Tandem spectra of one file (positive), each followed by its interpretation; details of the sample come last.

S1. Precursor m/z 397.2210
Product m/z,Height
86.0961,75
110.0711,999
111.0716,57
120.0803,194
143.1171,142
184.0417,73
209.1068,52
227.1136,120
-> Ion C17H29N6O5+, likely [M+H]+ of C17H28N6O5; structure open. Class: Polypeptides. Elutes at 0.5 min.
Fragment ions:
- 86.0961: C5H12N+
- 110.0711: C5H8N3+
- 120.0803: C8H10N+
- 143.1171: C7H15N2O+
- 209.1068: C14H13N2+
- 227.1136: C9H15N4O3+
Structure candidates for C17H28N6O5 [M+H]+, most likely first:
- CCC(C)C(NC(=O)CN)C(=O)NC(Cc1cnc[nH]1)C(=O)NC(C)C(=O)O (in silico) 0.14
- CC(C)CC(NC(=O)CN)C(=O)NC(Cc1cnc[nH]1)C(=O)NC(C)C(=O)O (in silico) 0.06
- other 0.80

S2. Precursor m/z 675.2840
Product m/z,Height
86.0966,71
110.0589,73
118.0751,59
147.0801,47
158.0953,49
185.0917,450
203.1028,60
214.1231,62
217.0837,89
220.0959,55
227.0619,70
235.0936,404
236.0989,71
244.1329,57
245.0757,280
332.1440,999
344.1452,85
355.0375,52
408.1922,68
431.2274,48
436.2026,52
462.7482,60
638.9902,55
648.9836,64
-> Ion C27H43N6O14+, likely [M+H]+ of C27H42N6O14; structure open. Elutes at 1.8 min.
Fragment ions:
- 86.0966: C5H12N+
- 110.0589: C6H8NO+
- 147.0801: C10H11O+
- 158.0953: C11H12N+
- 185.0917: C8H13N2O3+
- 214.1231: C14H16NO+
- 220.0959: C12H14NO3+
- 244.1329: C15H18NO2+

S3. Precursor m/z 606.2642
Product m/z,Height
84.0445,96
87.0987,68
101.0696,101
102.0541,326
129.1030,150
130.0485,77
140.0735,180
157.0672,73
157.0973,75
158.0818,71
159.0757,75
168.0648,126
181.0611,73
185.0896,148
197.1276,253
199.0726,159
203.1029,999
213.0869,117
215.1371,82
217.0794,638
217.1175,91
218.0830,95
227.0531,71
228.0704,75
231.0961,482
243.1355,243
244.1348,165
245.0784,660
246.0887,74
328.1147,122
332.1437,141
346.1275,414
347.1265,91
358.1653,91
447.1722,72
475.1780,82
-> Ion C24H40N5O13+, likely [M+H]+ of C24H39N5O13; structure open. Elutes at 2.5 min.
Fragment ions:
- 84.0445: C4H6NO+
- 102.0541: C4H8NO2+
- 129.1030: C6H13N2O+
- 157.0973: C7H13N2O2+
- 158.0818: C7H12NO3+
- 159.0757: C6H11N2O3+
- 168.0648: C8H10NO3+
- 181.0611: C8H9N2O3+
- 197.1276: C10H17N2O2+
- 199.0726: C8H11N2O4+
- 203.1029: C8H15N2O4+
- 213.0869: C9H13N2O4+
- 217.1175: C9H17N2O4+
- 244.1348: C15H18NO2+
- 346.1275: C13H20N3O8+
- 347.1265: C10H23N2O11+
Structure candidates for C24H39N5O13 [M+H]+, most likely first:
- CCC(C)C(NC(=O)C(CCC(=O)O)NC(=O)C(CC(=O)O)NC(=O)C(CCC(=O)O)NC(=O)C(N)C(C)O)C(=O)O (in silico) 0.06
- CC(C)CC(NC(=O)C(CCC(=O)O)NC(=O)C(CC(=O)O)NC(=O)C(CCC(=O)O)NC(=O)C(N)C(C)O)C(=O)O (in silico) 0.04
- other 0.90

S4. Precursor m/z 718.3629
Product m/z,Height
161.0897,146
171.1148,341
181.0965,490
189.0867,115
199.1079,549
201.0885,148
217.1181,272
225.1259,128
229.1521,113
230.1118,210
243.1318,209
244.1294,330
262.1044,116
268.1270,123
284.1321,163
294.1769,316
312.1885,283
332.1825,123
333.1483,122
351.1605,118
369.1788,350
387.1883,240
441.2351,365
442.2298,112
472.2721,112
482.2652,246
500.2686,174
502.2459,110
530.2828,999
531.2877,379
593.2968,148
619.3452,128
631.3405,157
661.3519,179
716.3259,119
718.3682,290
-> Ion C30H52N7O13+, likely [M+H]+ of C30H51N7O13; structure open. Elutes at 2.8 min.
Fragment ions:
- 181.0965: C9H13N2O2+
- 199.1079: C9H15N2O3+
- 229.1521: C11H21N2O3+
- 294.1769: C10H24N5O5+
- 718.3682: precursor

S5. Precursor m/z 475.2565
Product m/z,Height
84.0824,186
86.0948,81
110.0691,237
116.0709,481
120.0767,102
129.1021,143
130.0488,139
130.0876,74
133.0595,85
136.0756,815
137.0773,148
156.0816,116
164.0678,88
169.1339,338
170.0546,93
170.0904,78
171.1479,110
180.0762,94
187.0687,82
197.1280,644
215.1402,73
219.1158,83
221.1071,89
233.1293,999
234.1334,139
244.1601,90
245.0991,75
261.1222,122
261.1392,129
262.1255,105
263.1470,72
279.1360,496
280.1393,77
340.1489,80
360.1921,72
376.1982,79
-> Ion C24H35N4O6+, likely [M+H]+ of C24H34N4O6; structure open. Elutes at 2.9 min.
Fragment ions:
- 84.0824: C5H10N+
- 86.0948: C5H12N+
- 116.0709: C5H10NO2+
- 120.0767: C3H10N3O2+
- 129.1021: C6H13N2O+
- 130.0488: C5H8NO3+
- 130.0876: C6H12NO2+
- 133.0595: C4H9N2O3+
- 136.0756: C8H10NO+
- 156.0816: C11H10N+
- 169.1339: C9H17N2O+
- 170.0546: C6H8N3O3+
- 170.0904: C7H12N3O2+
- 171.1479: C9H19N2O+
- 180.0762: C8H10N3O2+
- 197.1280: C10H17N2O2+
- 215.1402: C10H19N2O3+
- 219.1158: C17H15+
- 221.1071: C15H13N2+
- 233.1293: C13H17N2O2+
- 245.0991: C11H17O6+
- 261.1392: C18H17N2+
- 262.1255: C11H20NO6+
- 340.1489: C15H22N3O6+
- 360.1921: C19H26N3O4+
Structure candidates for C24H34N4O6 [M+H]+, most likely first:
- CC(C)C(N)C(=O)N1CCCC1C(=O)NC(Cc1ccc(O)cc1)C(=O)N1CCCC1C(=O)O (in silico) 0.19
- other 0.81

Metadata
Mass spectrometer: maXis
Time: 12 h
Treatment: Chenodeoxycholic acid
Setting: bioreactor
Data set: Bile Acid Bioreactor Samples
Tags: Bile Acids
Accession: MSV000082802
